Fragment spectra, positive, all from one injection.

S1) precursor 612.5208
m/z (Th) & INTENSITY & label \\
577.4838 & 100 & C36H65O5+ loss of H2O + NH3 \\
595.4916 & 72 & C36H67O6+ loss of NH3 \\
559.4684 & 44 & C36H63O4+ loss of 2 H2O + NH3 \\
612.5206 & 26 & C36H70NO6+ precursor \\
435.3496 & 11 &  \\
391.3564 & 11 & C26H47O2+ \\
552.4394 & 8 &  \\
279.2330 & 7 & C18H31O2+ \\
295.1956 & 5 &  \\
405.3749 & 5 & C27H49O2+ \\
541.4616 & 4 & C36H61O3+ loss of H9NO3 \\
375.3637 & 4 & C26H47O+ \\
296.1971 & 4 &  \\
Annotation: Ion C36H70NO6+, likely [M+NH4]+ of C36H66O6; structure open. Eluted at 131 s.

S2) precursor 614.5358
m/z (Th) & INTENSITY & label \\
281.2476 & 100 & C18H33O2+ \\
317.2686 & 84 & C18H37O4+ \\
597.5084 & 45 & C36H69O6+ loss of NH3 \\
614.5359 & 42 & C36H72NO6+ precursor \\
579.4993 & 33 & C36H67O5+ loss of H2O + NH3 \\
299.2572 & 32 & C18H35O3+ \\
263.2370 & 27 & C18H31O+ \\
245.2245 & 15 &  \\
561.4871 & 12 & C36H65O4+ loss of 2 H2O + NH3 \\
179.1428 & 3 &  \\
Annotation: Ion C36H72NO6+, likely [M+NH4]+ of C36H68O6; structure open. Eluted at 175 s.

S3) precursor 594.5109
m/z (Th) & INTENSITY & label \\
559.4720 & 100 & C36H63O4+ loss of H2O + NH3 \\
577.4806 & 68 & C36H65O5+ loss of NH3 \\
541.4582 & 17 & C36H61O3+ loss of 2 H2O + NH3 \\
405.3750 & 10 & C27H49O2+ \\
419.3890 & 6 & C28H51O2+ \\
523.4519 & 5 & C36H59O2+ loss of H9NO3 \\
477.3972 & 5 &  \\
279.2309 & 5 & C18H31O2+ \\
391.3551 & 4 & C26H47O2+ \\
449.3697 & 4 &  \\
Annotation: Ion C36H68NO5+, likely [M+NH4]+ of C36H64O5; structure open. Eluted at 192 s.

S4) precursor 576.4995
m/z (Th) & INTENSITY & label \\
576.4946 & 100 & C36H66NO4+ precursor \\
559.4729 & 89 & C36H63O4+ loss of NH3 \\
279.2321 & 56 & C18H31O2+ \\
541.4647 & 11 & C36H61O3+ loss of H2O + NH3 \\
447.3462 & 4 &  \\
Annotation: Ion C36H66NO4+, likely [M+NH4]+ of C36H62O4; structure open. Likely class: Fatty Acyls. Eluted at 243 s.

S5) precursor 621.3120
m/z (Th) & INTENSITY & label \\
621.3089 & 100 & C33H51O7P2+ precursor \\
509.1843 & 48 & C25H35O7P2+ \\
565.2473 & 33 & C29H43O7P2+ loss of C4H8 \\
453.1222 & 15 & C21H27O7P2+ \\
335.1771 & 10 &  \\
279.1135 & 9 &  \\
223.0509 & 9 & C11H12O3P+ \\
271.2047 & 8 & C19H27O+ \\
433.1541 & 4 & C19H31O7P2+ \\
397.0606 & 3 & C17H19O7P2+ \\
215.1416 & 3 & C15H19O+ \\
297.1243 & 2 &  \\
241.0605 & 2 &  \\
Annotation: Ion C33H51O7P2+, likely [M+H]+ of C33H50O7P2; structure open. Likely class: Benzene and substituted derivatives. Eluted at 277 s.
Candidates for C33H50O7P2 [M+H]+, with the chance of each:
CC(C)(C)c1ccc(OP2OCC3(CO2)COP(=O)(Oc2ccc(C(C)(C)C)cc2C(C)(C)C)OC3)c(C(C)(C)C)c1, p=30%
CC(C)(C)c1ccc(OP2(=O)OCC3(CO2)COP(=O)(c2ccc(C(C)(C)C)cc2C(C)(C)C)OC3)c(C(C)(C)C)c1 (in silico), p=4%
not listed, p=66%

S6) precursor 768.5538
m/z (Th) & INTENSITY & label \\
627.5353 & 100 & C41H71O4+ \\
184.0729 & 83 & C5H15NO4P+ \\
766.1392 & 5 &  \\
Annotation: The ion is C43H79NO8P+. Likely class: Glycerophospholipids. Eluted at 409 s.

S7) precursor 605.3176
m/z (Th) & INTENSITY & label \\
605.3161 & 100 & C33H51O6P2+ precursor \\
279.1143 & 17 & C15H20O3P+ \\
335.1772 & 13 & C19H28O3P+ \\
271.2051 & 7 & C19H27O+ \\
223.0517 & 6 & C11H12O3P+ \\
549.2509 & 4 &  \\
297.1243 & 3 &  \\
493.1903 & 3 &  \\
215.1409 & 2 &  \\
343.0851 & 2 &  \\
241.0623 & 2 &  \\
243.1743 & 1 & C17H23O+ \\
361.0985 & 1 &  \\
213.1635 & 1 & C16H21+ \\
437.1265 & 1 &  \\
159.0801 & 1 & C11H11O+ \\
205.0406 & 1 &  \\
603.3867 & 1 &  \\
147.1153 & 1 &  \\
399.1514 & 1 &  \\
305.0309 & 1 &  \\
193.0408 & 1 &  \\
Annotation: Formula C33H50O6P2, ion [M+H]+. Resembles Bis (2,4-di-tert-butylphenyl) pentaerythritol diphosphite (P1(Oc2ccc(C(C)(C)C)cc2C(C)(C)C)OCC2(COP(Oc3ccc(C(C)(C)C)cc3C(C)(C)C)OC2)CO1) but not peak for peak; possibly an isomer. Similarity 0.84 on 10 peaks. Eluted at 431 s.

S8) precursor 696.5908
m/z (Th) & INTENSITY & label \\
369.3516 & 100 & C27H45+ \\
696.5939 & 32 & C45H78NO4+ precursor \\
581.5421 & 18 &  \\
679.5687 & 14 & C45H75O4+ loss of NH3 \\
311.2222 & 11 & C18H31O4+ \\
293.2134 & 9 &  \\
59.0629 & 3 &  \\
Annotation: Ion C45H78NO4+, likely [M+NH4]+ of C45H74O4; structure open. Likely class: Steroids and steroid derivatives. Eluted at 526 s.

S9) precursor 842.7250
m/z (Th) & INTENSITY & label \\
842.7234 & 100 & C53H96NO6+ precursor \\
575.5035 & 30 & C37H67O4+ \\
523.4716 & 16 & C33H63O4+ \\
569.4574 & 13 & C37H61O4+ \\
825.6994 & 10 & C53H93O6+ loss of NH3 \\
577.5167 & 8 & C37H69O4+ \\
521.4548 & 7 & C33H61O4+ \\
545.4561 & 7 & C35H61O4+ \\
603.5332 & 5 & C39H71O4+ \\
597.4879 & 5 & C39H65O4+ \\
543.4400 & 4 & C35H59O4+ \\
571.4717 & 3 & C37H63O4+ \\
285.2279 & 3 &  \\
573.4879 & 2 & C37H65O4+ \\
313.2731 & 2 & C19H37O3+ \\
547.4752 & 2 & C35H63O4+ \\
601.5193 & 2 & C39H69O4+ \\
549.4858 & 2 & C35H65O4+ \\
599.5001 & 2 & C39H67O4+ \\
495.4400 & 2 & C31H59O4+ \\
233.1897 & 2 & C16H25O+ \\
807.6935 & 1 &  \\
Annotation: Lipid: TG 50:5 (C53H92O6, [M+NH4]+). Eluted at 592 s.

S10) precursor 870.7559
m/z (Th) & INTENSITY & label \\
870.7537 & 100 & C55H100NO6+ precursor \\
573.4864 & 94 & C37H65O4+ \\
853.7274 & 86 & C55H97O6+ loss of NH3 \\
599.5020 & 80 & C39H67O4+ \\
575.5016 & 37 & C37H67O4+ \\
571.4720 & 32 & C37H63O4+ \\
597.4881 & 18 & C39H65O4+ \\
835.7195 & 13 & C55H95O5+ loss of H2O + NH3 \\
601.5160 & 12 & C39H69O4+ \\
263.2372 & 9 & C18H31O+ \\
337.2742 & 6 & C21H37O3+ \\
261.2217 & 6 & C18H29O+ \\
867.9773 & 6 &  \\
311.2586 & 5 & C19H35O3+ \\
237.2214 & 3 &  \\
245.2266 & 3 &  \\
Annotation: Lipid: TG 52:5 (C55H96O6, [M+NH4]+). Only the total of carbons and double bonds is known. Eluted at 597 s.

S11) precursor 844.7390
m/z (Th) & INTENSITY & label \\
844.7392 & 100 & C53H98NO6+ precursor \\
523.4724 & 33 & C33H63O4+ \\
571.4728 & 30 & C37H63O4+ \\
577.5199 & 18 & C37H69O4+ \\
549.4885 & 16 & C35H65O4+ \\
827.7156 & 16 & C53H95O6+ loss of NH3 \\
575.5031 & 13 & C37H67O4+ \\
573.4887 & 12 & C37H65O4+ \\
599.5056 & 12 & C39H67O4+ \\
547.4722 & 10 & C35H63O4+ \\
551.5056 & 10 &  \\
545.4583 & 9 & C35H61O4+ \\
313.2745 & 4 & C19H37O3+ \\
603.5342 & 4 & C39H71O4+ \\
287.2365 & 3 & C20H31O+ \\
601.5187 & 3 & C39H69O4+ \\
809.7023 & 3 & C53H93O5+ loss of H2O + NH3 \\
521.4581 & 2 & C33H61O4+ \\
285.2422 & 2 & C17H33O3+ \\
269.2249 & 2 & C20H29+ \\
261.2215 & 1 & C18H29O+ \\
203.1789 & 1 & C15H23+ \\
Annotation: The ion is C53H98NO6+. Likely class: Glycerolipids. Eluted at 602 s.

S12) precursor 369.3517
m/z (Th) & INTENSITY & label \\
369.3514 & 100 & C27H45+ precursor \\
161.1320 & 60 & C12H17+ \\
147.1164 & 56 & C11H15+ \\
135.1165 & 36 & C10H15+ \\
175.1477 & 32 & C13H19+ \\
149.1322 & 26 & C11H17+ \\
243.2108 & 26 & C18H27+ \\
215.1793 & 25 & C16H23+ \\
259.2422 & 22 & C19H31+ \\
257.2265 & 19 & C19H29+ \\
133.1010 & 19 & C10H13+ \\
287.2737 & 19 & C21H35+ loss of C6H10 \\
189.1636 & 19 & C14H21+ \\
203.1792 & 18 & C15H23+ \\
233.2263 & 17 & C17H29+ \\
109.1011 & 17 & C8H13+ \\
119.0854 & 16 & C9H11+ \\
201.1636 & 15 & C15H21+ \\
95.0859 & 15 & C7H11+ \\
121.1010 & 15 & C9H13+ \\
273.2578 & 15 & C20H33+ loss of C7H12 \\
229.1950 & 15 & C17H25+ \\
Annotation: The ion is C27H45+. Eluted at 653 s.

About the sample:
This injection: method: reversed-phase LC-MS QTOF positive mode; run type: pooled QC
Project: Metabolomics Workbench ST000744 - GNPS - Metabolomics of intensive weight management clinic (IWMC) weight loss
